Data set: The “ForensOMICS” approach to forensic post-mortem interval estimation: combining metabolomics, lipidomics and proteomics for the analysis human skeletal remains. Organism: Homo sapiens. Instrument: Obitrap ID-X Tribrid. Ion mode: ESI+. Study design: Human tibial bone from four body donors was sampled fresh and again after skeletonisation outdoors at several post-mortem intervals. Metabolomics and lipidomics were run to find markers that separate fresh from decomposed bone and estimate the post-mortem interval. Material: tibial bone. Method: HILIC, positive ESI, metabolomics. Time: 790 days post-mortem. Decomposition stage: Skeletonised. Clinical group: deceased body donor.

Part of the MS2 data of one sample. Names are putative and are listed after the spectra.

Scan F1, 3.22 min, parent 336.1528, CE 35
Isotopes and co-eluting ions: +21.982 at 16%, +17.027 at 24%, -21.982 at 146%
60.0142 6
70.0343 6
70.0649 12 C4H8N+
120.0804 18 C8H10N+
140.9070 6
162.0907 8 C10H12NO+
181.0187 6
186.1233 13 C8H16N3O2+
233.1252 14 C11H18N2NaO2+
265.0808 6
279.1311 7 C12H20N2NaO4+ (loss of C2H3NO)
293.2486 6
336.1523 100 precursor
Scan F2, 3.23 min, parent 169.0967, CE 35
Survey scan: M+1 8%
50.0489 2
56.0492 3
59.0761 1
70.0648 66 C4H8N+ (loss of C4H5NO2)
70.9121 1
82.0648 6 C5H8N+ (loss of C3H5NO2)
98.0597 100 C5H8NO+ (loss of C3H5NO)
99.0913 26 C5H11N2+ (loss of C3H2O2)
100.0753 18 C5H10NO+ (loss of C3H3NO)
124.0752 2
126.0545 7 C6H8NO2+ (loss of C2H5N)
141.1023 2
169.0966 21 precursor
Scan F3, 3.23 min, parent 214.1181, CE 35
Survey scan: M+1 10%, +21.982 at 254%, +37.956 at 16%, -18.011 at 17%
70.0648 28 C4H8N+
98.0596 100 C5H8NO+
126.0545 37 C6H8NO2+ (loss of C3H8N2O)
169.0966 15 C8H13N2O2+ (loss of CH3NO)
196.1076 1
197.0915 3
Scan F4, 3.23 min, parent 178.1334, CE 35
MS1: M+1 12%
56.0492 1 C3H6N+
70.0648 2 C4H8N+
88.0212 1
91.0539 1 C7H7+ (loss of C3H9N3)
108.0803 2 C7H10N+ (loss of C3H6N2)
135.0912 2 C8H11N2+ (loss of C2H5N)
137.1068 2 C8H13N2+ (loss of C2H3N)
161.1069 1 C10H13N2+ (loss of NH3)
176.1177 1
178.1333 100 precursor
Scan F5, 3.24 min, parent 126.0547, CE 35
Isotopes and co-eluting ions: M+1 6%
53.0383 8 C4H5+ (loss of C2H3NO2)
54.0336 3 C3H4N+ (loss of C3H4O2)
55.0176 1 C3H3O+ (loss of C3H5NO)
55.0540 2 C4H7+ (loss of C2HNO2)
56.0492 5 C3H6N+ (loss of C3H2O2)
57.0333 1 C3H5O+ (loss of C3H3NO)
68.9968 1 C3HO2+ (loss of C3H7N)
70.0648 25 C4H8N+ (loss of C2O2)
71.0124 5 C3H3O2+ (loss of C3H5N)
80.0492 5 C5H6N+ (loss of CH2O2)
81.0331 4 C5H5O+ (loss of CH3NO)
84.9636 1
90.0530 1
98.0596 14 C5H8NO+ (loss of CO)
108.0439 4 C6H6NO+ (loss of H2O)
109.0279 2 C6H5O2+ (loss of NH3)
116.0553 1
126.0545 100 precursor
Scan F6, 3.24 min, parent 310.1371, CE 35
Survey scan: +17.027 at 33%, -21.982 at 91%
79.0931 10
92.0012 10
197.0527 65 C6H10N2NaO4+
199.9744 10
310.1366 100 precursor
Scan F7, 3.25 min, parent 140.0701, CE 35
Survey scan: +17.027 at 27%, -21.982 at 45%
51.9239 2
57.9345 5
70.0648 100 C4H8N+ (loss of C3H2O2)
82.0696 3
88.9576 3
112.0753 5 C6H10NO+ (loss of CO)
116.9714 6
Scan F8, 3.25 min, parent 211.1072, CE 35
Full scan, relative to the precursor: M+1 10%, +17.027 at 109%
55.8998 2
64.0816 2
70.0648 100 C4H8N+
87.9010 2
98.0598 4 C5H8NO+
112.0752 79 C6H10NO+ (loss of C4H5NO2)
140.0701 36 C7H10NO2+ (loss of C3H5NO)
150.8779 2
163.9943 2
165.1020 3
196.0716 2
211.1071 3 precursor
Scan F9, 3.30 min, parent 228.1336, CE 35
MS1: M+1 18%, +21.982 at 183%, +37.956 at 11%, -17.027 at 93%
54.9148 3
57.0696 4 C4H9+
70.0648 100 C4H8N+
95.0612 3
112.0753 81 C6H10NO+
139.0191 3
140.0701 60 C7H10NO2+ (loss of C3H8N2O)
152.0726 3
170.8646 3
211.1077 5 C10H15N2O3+ (loss of NH3)
Scan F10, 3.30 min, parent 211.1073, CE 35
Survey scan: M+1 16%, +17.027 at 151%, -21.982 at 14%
53.0077 6
70.0648 100 C4H8N+
75.0549 5 C2H7N2O+
83.9579 5
97.1106 5
102.8702 5
105.8635 5
112.0753 90 C6H10NO+ (loss of C4H5NO2)
135.0697 6
140.0702 40 C7H10NO2+ (loss of C3H5NO)
141.8335 6
145.0304 6
165.1016 11 C9H13N2O+ (loss of CH2O2)
211.1068 14 precursor
Scan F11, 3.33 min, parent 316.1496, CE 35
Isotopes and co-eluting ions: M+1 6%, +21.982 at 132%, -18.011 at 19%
68.0492 25 C4H6N+
70.0648 61 C4H8N+
71.9269 12
73.0300 12
85.0218 12
86.0597 69 C4H8NO+
86.0623 13
101.0592 22 C5H9O2+
114.0545 100 C5H8NO2+
118.0860 24 C5H12NO2+
124.8331 12
142.0492 17 C6H8NO3+
181.0606 18 C8H9N2O3+
203.1020 15 C8H15N2O4+
243.9195 13
282.7125 11
298.1394 52 C13H20N3O5+ (loss of H2O)
298.2735 12
Scan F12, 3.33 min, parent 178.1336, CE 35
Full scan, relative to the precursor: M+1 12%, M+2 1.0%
56.0492 1 C3H6N+
70.0648 2 C4H8N+
91.0538 1 C7H7+ (loss of C3H9N3)
108.0803 1 C7H10N+ (loss of C3H6N2)
133.0504 1
135.0912 2 C8H11N2+ (loss of C2H5N)
137.1068 2 C8H13N2+ (loss of C2H3N)
161.1069 1 C10H13N2+ (loss of NH3)
176.1179 1
178.1334 100 precursor
Scan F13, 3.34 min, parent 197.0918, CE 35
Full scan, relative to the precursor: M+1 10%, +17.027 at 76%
68.0492 1
70.0648 36 C4H8N+
84.0438 1
98.0597 100 C5H8NO+ (loss of C4H5NO2)
109.1239 1
126.0545 21 C6H8NO2+ (loss of C3H5NO)
155.0851 1
169.0971 1
177.1782 1
Scan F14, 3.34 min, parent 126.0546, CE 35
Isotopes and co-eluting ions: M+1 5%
53.0383 8 C4H5+ (loss of C2H3NO2)
54.0336 3 C3H4N+ (loss of C3H4O2)
55.0176 1 C3H3O+ (loss of C3H5NO)
55.0540 3 C4H7+ (loss of C2HNO2)
56.0492 5 C3H6N+ (loss of C3H2O2)
57.0332 1 C3H5O+ (loss of C3H3NO)
68.9968 1 C3HO2+ (loss of C3H7N)
70.0648 10 C4H8N+ (loss of C2O2)
71.0124 7 C3H3O2+ (loss of C3H5N)
80.0491 5 C5H6N+ (loss of CH2O2)
81.0331 7 C5H5O+ (loss of CH3NO)
84.9595 1
98.0596 6 C5H8NO+ (loss of CO)
99.1293 1
108.0439 4 C6H6NO+ (loss of H2O)
109.0281 3 C6H5O2+ (loss of NH3)
126.0545 100 precursor
Scan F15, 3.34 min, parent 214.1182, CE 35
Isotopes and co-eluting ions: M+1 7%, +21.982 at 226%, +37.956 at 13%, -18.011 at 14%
70.0648 28 C4H8N+
71.0534 1
77.0859 1
80.1045 1
84.0805 4
84.8911 1
95.0854 2
98.0596 100 C5H8NO+
101.0593 3
126.0545 35 C6H8NO2+ (loss of C3H8N2O)
129.1016 3
139.0500 1
169.0966 14 C8H13N2O2+ (loss of CH3NO)
196.1078 2
197.0916 3
214.1178 3 precursor
Scan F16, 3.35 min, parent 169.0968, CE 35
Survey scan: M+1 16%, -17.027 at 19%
58.0823 5
70.0648 75 C4H8N+ (loss of C4H5NO2)
84.0441 5 C4H6NO+ (loss of C4H7NO)
86.0596 6 C4H8NO+ (loss of C4H5NO)
98.0596 100 C5H8NO+ (loss of C3H5NO)
126.0547 10 C6H8NO2+ (loss of C2H5N)
139.0860 13 C7H11N2O+ (loss of CH2O)
169.0967 8 precursor
Scan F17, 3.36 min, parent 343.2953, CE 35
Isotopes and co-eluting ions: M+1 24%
61.0087 1
70.0648 2
71.0851 2 C5H11+
81.0695 2
85.1009 1 C6H13+
95.0850 2 C7H11+
109.1006 2 C8H13+
183.1735 3
210.1263 1
230.2403 1
240.2315 100 C15H30NO+
241.1052 1
279.1473 1
Scan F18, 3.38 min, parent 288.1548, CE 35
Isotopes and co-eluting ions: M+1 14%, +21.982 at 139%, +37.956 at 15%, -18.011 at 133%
71.0020 11
72.0804 12 C4H10N+
84.0441 12 C4H6NO+
86.0961 100 C5H12N+
90.0546 23 C3H8NO2+
114.0909 14 C6H12NO+
115.9600 12
147.0757 22 C5H11N2O3+
222.0360 10
270.1437 20 C12H20N3O4+ (loss of H2O)
Scan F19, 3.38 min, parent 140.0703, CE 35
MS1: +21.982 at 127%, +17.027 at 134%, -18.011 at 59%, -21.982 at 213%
53.0196 43
58.0648 63 C3H8N+ (loss of C4H2O2)
70.0649 100 C4H8N+ (loss of C3H2O2)
116.9713 72
122.0597 61 C7H8NO+ (loss of H2O)
Scan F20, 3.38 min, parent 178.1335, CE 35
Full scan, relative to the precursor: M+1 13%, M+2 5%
70.0648 2 C4H8N+
88.0213 2
91.0538 3 C7H7+ (loss of C3H9N3)
108.0806 2 C7H10N+ (loss of C3H6N2)
119.0486 3
125.0235 1
135.0912 3 C8H11N2+ (loss of C2H5N)
137.1066 1 C8H13N2+ (loss of C2H3N)
178.1334 100 precursor

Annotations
F1 (336.1528): C14H23N3NaO5+; most likely C14H23N3O5 as [M+Na]+. No structure assigned. This ion alone may not settle the call. Confidence 0.90.
F2 (169.0967): Ion formula C8H13N2O2+; adduct and structure open. Confidence 1.00.
F3 (214.1181): C9H16N3O3+; most likely C9H15N3O3 as [M+H]+. No structure assigned. Likely class: Carboxylic acids and derivatives. Confidence 0.91.
Structure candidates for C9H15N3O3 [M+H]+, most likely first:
  CC(NC(=O)C1CCCN1C=O)C(N)=O (in silico) 0.13
  2-[[2-(2-oxopyrrolidin-1-yl)acetyl]amino]propanamide, CC(NC(=O)CN1CCCC1=O)C(N)=O 0.08
  other 0.79
F4 (178.1334): Ion formula C10H16N3+; adduct and structure open. Confidence 1.00.
F5 (126.0547): Ion formula C6H8NO2+; adduct and structure open.
F6 (310.1371): C12H21N3NaO5+; most likely C12H21N3O5 as [M+Na]+. No structure assigned. This ion alone may not settle the call.
F7 (140.0701): Ion formula C7H10NO2+; adduct and structure open. May be an in-source fragment. Confidence 1.00.
F8 (211.1072): Ion formula C10H15N2O3+; adduct and structure open.
Structure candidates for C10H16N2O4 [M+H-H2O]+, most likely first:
  CC(=O)N1CCCC1C(=O)NC(C)C(=O)O (in silico) 0.15
  other 0.85
F9 (228.1336): C10H18N3O3+; most likely C10H17N3O3 as [M+H]+. No structure assigned. Confidence 0.98.
Structure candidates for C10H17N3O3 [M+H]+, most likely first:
  CC(=O)N1CCCC1C(=O)NC(C)C(N)=O (in silico) 0.16
  other 0.84
F10 (211.1073): Ion formula C10H15N2O3+; adduct and structure open. Likely class: Carboxylic acids and derivatives.
Structure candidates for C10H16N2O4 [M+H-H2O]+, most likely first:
  CC(=O)N1CCCC1C(=O)NC(C)C(=O)O (in silico) 0.15
  other 0.85
F11 (316.1496): C13H22N3O6+; most likely C13H21N3O6 as [M+H]+. No structure assigned. Likely class: Carboxylic acids and derivatives.
F12 (178.1336): Ion formula C10H16N3+; adduct and structure open.
F13 (197.0918): Ion formula C9H13N2O3+; adduct and structure open.
Structure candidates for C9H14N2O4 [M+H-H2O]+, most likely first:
  2-[[2-(2-oxopyrrolidin-1-yl)acetyl]amino]propanoic acid, CC(NC(=O)CN1CCCC1=O)C(=O)O 0.23
  other 0.77
F14 (126.0546): Ion formula C6H8NO2+; adduct and structure open.
F15 (214.1182): C9H16N3O3+; most likely C9H15N3O3 as [M+H]+. No structure assigned. Likely class: Carboxylic acids and derivatives.
Structure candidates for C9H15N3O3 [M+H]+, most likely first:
  CC(NC(=O)C1CCCN1C=O)C(N)=O (in silico) 0.13
  2-[[2-(2-oxopyrrolidin-1-yl)acetyl]amino]propanamide, CC(NC(=O)CN1CCCC1=O)C(N)=O 0.08
  other 0.79
F16 (169.0968): Ion formula C8H13N2O2+; adduct and structure open. Confidence 1.00.
F17 (343.2953): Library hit: Lauramidopropyl betaine; C19H39N2O3; [M]+; CCCCCCCCCCCC(=O)NCCC[N+](C)(C)CC(=O)O. The spectrum does not place double bonds or branches.
F18 (288.1548): C12H22N3O5+; most likely C12H21N3O5 as [M+H]+. No structure assigned. Confidence 0.98.
Structure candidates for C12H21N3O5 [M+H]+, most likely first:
  CC(C)CC(NC=O)C(=O)NCC(=O)NC(C)C(=O)O (in silico) 0.08
  CCC(C)C(NC=O)C(=O)NCC(=O)NC(C)C(=O)O (in silico) 0.03
  other 0.89
F19 (140.0703): Ion formula C7H10NO2+; adduct and structure open. Confidence 1.00.
F20 (178.1335): Ion formula C10H16N3+; adduct and structure open.
